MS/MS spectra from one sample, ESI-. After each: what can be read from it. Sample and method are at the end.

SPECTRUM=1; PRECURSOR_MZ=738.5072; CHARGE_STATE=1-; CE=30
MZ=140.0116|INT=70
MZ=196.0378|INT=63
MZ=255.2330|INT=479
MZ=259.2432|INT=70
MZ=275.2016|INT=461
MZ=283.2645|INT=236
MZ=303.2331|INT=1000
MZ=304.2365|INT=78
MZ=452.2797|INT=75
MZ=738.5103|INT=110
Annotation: Level 3: PE 36:4 | C41H74NO8P | [M-H]-. tR 11.6 min.
Fragment ions: m/z 140.0116 C2H7NO4P-; m/z 196.0378 C5H11NO5P-; m/z 255.2330 C16H31O2-; m/z 259.2432 C19H31-; m/z 275.2016 C18H27O2-; m/z 283.2645 C18H35O2-; m/z 303.2331 C20H31O2-; m/z 738.5103 precursor

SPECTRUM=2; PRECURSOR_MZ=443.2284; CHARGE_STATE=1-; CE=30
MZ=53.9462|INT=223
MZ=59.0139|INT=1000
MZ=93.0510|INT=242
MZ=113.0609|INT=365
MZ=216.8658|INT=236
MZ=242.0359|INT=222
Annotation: Ion formula C22H35O9-; adduct and structure open. This ion alone may not settle the call. tR 11.3 min.
Fragment ions: m/z 59.0139 C2H3O2-; m/z 113.0609 C6H9O2-

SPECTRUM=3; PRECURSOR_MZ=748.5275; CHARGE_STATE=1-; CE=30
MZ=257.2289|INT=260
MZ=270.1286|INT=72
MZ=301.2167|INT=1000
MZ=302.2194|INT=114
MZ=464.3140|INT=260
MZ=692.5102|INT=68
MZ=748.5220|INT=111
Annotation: C43H75NO7P-; most likely C43H76NO7P as [M-H]-. No structure assigned. tR 11.7 min.
Fragment ions: m/z 270.1286 C20H16N-; m/z 301.2167 C20H29O2-; m/z 464.3140 C23H47NO6P-; m/z 748.5220 precursor

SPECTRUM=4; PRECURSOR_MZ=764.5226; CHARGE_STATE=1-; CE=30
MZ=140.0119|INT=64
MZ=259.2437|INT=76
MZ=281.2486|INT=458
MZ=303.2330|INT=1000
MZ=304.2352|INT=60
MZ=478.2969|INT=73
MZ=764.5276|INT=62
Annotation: Fragments are those of a phosphatidylethanolamine. Mass fits PE 18:1_20:4, C43H76NO8P, as [M-H]-. tR 11.7 min.
Fragment ions: m/z 140.0119 C2H7NO4P-; m/z 259.2437 C19H31-; m/z 281.2486 C18H33O2-; m/z 303.2330 C20H31O2-; m/z 764.5276 precursor

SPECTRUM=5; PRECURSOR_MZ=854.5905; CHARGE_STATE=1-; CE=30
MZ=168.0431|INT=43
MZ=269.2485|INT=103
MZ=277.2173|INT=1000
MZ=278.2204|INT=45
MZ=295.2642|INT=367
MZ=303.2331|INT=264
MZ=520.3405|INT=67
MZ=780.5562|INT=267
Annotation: phosphatidylcholine; PC 18:3_19:1; C45H82NO8P; [M+CH3COO]-. tR 11.8 min.
Fragment ions: m/z 168.0431 C4H11NO4P-; m/z 269.2485 C17H33O2-; m/z 277.2173 C18H29O2-; m/z 295.2642 C19H35O2-; m/z 303.2331 C20H31O2-; m/z 520.3405 C26H51NO7P-; m/z 780.5562 C44H79NO8P- loss of C3H6O2

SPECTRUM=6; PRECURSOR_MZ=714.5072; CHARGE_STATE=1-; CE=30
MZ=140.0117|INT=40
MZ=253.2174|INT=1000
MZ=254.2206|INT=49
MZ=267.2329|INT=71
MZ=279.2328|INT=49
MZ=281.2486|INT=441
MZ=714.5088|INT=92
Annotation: phosphatidylethanolamine; PE 16:1_18:1; C39H74NO8P; [M-H]-. tR 11.6 min.
Fragment ions: m/z 140.0117 C2H7NO4P-; m/z 253.2174 C16H29O2-; m/z 267.2329 C17H31O2-; m/z 279.2328 C18H31O2-; m/z 281.2486 C18H33O2-; m/z 714.5088 precursor

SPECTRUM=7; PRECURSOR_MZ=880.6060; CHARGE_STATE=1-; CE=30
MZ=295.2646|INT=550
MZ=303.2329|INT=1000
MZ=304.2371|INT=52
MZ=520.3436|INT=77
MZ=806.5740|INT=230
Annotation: [M+CH3COO]- of PC 19:1_20:4, C47H84NO8P (rule-based lipid annotation). tR 11.6 min.
Fragment ions: m/z 295.2646 C19H35O2-; m/z 303.2329 C20H31O2-

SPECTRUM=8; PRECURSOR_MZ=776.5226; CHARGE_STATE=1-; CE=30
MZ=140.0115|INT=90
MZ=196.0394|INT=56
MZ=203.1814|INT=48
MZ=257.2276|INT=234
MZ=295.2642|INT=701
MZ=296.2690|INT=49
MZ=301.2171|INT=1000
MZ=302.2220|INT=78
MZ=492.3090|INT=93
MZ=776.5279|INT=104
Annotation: phosphatidylethanolamine; PE 19:1_20:5; C44H76NO8P; [M-H]-. tR 11.4 min.
Fragment ions: m/z 140.0115 C2H7NO4P-; m/z 203.1814 C15H23-; m/z 257.2276 C19H29-; m/z 295.2642 C19H35O2-; m/z 301.2171 C20H29O2-; m/z 492.3090 C24H47NO7P-; m/z 776.5279 precursor

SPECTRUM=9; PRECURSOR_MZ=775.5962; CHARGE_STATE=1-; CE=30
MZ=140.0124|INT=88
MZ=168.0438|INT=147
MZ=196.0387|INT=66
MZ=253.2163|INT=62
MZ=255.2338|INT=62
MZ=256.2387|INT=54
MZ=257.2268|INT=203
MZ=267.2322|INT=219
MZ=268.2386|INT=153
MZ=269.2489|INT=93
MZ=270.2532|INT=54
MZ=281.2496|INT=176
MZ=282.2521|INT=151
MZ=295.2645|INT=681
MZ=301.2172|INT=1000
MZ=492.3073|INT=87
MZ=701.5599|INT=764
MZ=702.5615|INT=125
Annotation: Lipid SM 35:1;O2 (C40H81N2O6P, [M+CH3COO]-); chains and positions are not fixed. tR 11.3 min.
Fragment ions: m/z 140.0124 C2H7NO4P-; m/z 168.0438 C4H11NO4P-; m/z 196.0387 C5H11NO5P-; m/z 255.2338 C16H31O2-; m/z 257.2268 C19H29-; m/z 267.2322 C17H31O2-; m/z 269.2489 C17H33O2-; m/z 281.2496 C18H33O2-; m/z 295.2645 C19H35O2-; m/z 301.2172 C20H29O2-; m/z 701.5599 C39H78N2O6P- loss of C3H6O2

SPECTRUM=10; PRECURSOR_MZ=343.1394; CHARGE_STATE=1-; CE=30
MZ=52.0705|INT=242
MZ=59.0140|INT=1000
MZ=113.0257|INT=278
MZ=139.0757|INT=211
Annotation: Ion formula C16H23O8-; adduct and structure open. tR 11.3 min.
Fragment ions: m/z 59.0140 C2H3O2-; m/z 139.0757 C8H11O2-

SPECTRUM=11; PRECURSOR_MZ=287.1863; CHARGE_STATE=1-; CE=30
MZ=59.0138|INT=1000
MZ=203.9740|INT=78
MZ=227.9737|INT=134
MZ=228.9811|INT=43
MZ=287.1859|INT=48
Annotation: Ion formula C15H27O5-; adduct and structure open. This ion alone may not settle the call. tR 11.8 min.
Fragment ions: m/z 59.0138 C2H3O2-; m/z 287.1859 precursor

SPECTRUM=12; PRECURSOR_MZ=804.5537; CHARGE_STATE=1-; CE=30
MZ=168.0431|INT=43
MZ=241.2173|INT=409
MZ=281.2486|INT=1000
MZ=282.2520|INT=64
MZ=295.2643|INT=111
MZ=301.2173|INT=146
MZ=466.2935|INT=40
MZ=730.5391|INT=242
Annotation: C46H79NO8P-; most likely C46H80NO8P as [M-H]-. No structure assigned. tR 11.4 min.
Fragment ions: m/z 168.0431 C4H11NO4P-; m/z 241.2173 C15H29O2-; m/z 281.2486 C18H33O2-; m/z 295.2643 C19H35O2-; m/z 301.2173 C20H29O2-; m/z 466.2935 C22H45NO7P-

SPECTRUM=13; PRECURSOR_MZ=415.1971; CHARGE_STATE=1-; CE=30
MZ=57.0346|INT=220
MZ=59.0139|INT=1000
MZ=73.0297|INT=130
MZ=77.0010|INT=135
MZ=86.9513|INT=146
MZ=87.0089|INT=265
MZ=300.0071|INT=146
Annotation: Ion formula C20H31O9-; adduct and structure open. tR 11.5 min.
Fragment ions: m/z 57.0346 C3H5O-; m/z 59.0139 C2H3O2-; m/z 73.0297 C3H5O2-; m/z 87.0089 C3H3O3-

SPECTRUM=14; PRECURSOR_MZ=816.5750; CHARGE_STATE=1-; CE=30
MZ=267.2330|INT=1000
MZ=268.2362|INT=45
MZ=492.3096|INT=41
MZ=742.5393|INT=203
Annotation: phosphatidylcholine; PC 17:1_17:1; C42H80NO8P; [M+CH3COO]-. Chain lengths come from the fragments; sn-positions and double-bond positions are open. tR 11.5 min.
Fragment ions: m/z 267.2330 C17H31O2-; m/z 492.3096 C24H47NO7P-; m/z 742.5393 C41H77NO8P- loss of C3H6O2

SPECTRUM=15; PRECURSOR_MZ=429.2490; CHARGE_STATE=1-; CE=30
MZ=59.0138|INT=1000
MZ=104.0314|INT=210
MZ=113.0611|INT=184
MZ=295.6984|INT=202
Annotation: Ion formula C22H37O8-; adduct and structure open. tR 11.6 min.
Fragment ions: m/z 59.0138 C2H3O2-; m/z 113.0611 C6H9O2-

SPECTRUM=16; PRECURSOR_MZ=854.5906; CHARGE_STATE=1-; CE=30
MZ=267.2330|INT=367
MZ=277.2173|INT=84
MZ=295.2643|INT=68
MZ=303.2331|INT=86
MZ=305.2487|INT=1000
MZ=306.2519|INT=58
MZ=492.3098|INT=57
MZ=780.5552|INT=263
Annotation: Level 3: PC 17:1_20:3 | C45H82NO8P | [M+CH3COO]-. tR 11.3 min.
Fragment ions: m/z 267.2330 C17H31O2-; m/z 277.2173 C18H29O2-; m/z 295.2643 C19H35O2-; m/z 303.2331 C20H31O2-; m/z 305.2487 C20H33O2-; m/z 492.3098 C24H47NO7P-; m/z 780.5552 C44H79NO8P- loss of C3H6O2

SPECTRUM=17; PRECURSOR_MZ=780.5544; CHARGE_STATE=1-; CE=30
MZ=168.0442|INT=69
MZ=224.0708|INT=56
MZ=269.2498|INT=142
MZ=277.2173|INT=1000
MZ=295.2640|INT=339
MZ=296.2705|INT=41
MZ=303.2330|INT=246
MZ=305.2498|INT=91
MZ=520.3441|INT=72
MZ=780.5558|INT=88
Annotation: C44H79NO8P-; most likely C44H80NO8P as [M-H]-. No structure assigned. tR 11.8 min.
Fragment ions: m/z 224.0708 C14H10NO2-; m/z 277.2173 C18H29O2-; m/z 295.2640 C19H35O2-; m/z 303.2330 C20H31O2-; m/z 780.5558 precursor

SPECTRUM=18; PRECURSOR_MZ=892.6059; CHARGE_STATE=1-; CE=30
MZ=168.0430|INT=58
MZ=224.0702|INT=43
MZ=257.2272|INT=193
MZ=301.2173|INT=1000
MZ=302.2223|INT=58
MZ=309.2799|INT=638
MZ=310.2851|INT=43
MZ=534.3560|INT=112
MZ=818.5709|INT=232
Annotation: Lipid: PC 20:1_20:5 (C48H84NO8P, [M+CH3COO]-). tR 11.8 min.
Fragment ions: m/z 168.0430 C4H11NO4P-; m/z 224.0702 C7H15NO5P-; m/z 257.2272 C19H29-; m/z 301.2173 C20H29O2-; m/z 309.2799 C20H37O2-; m/z 534.3560 C27H53NO7P-; m/z 818.5709 C47H81NO8P- loss of C3H6O2

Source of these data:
Organism or sample type: Caenorhabditis elegans
MS platform: Thermo Orbitrap ID-X Tribrid
Run details: genotype: wild type; method: negative mode lipidomics, C18; material: whole worms (day 1 adults); time: day 1 adult; medium: NGM plates with OP50, 51 mM NaCl; sample source: C.Elegans tissue
Study: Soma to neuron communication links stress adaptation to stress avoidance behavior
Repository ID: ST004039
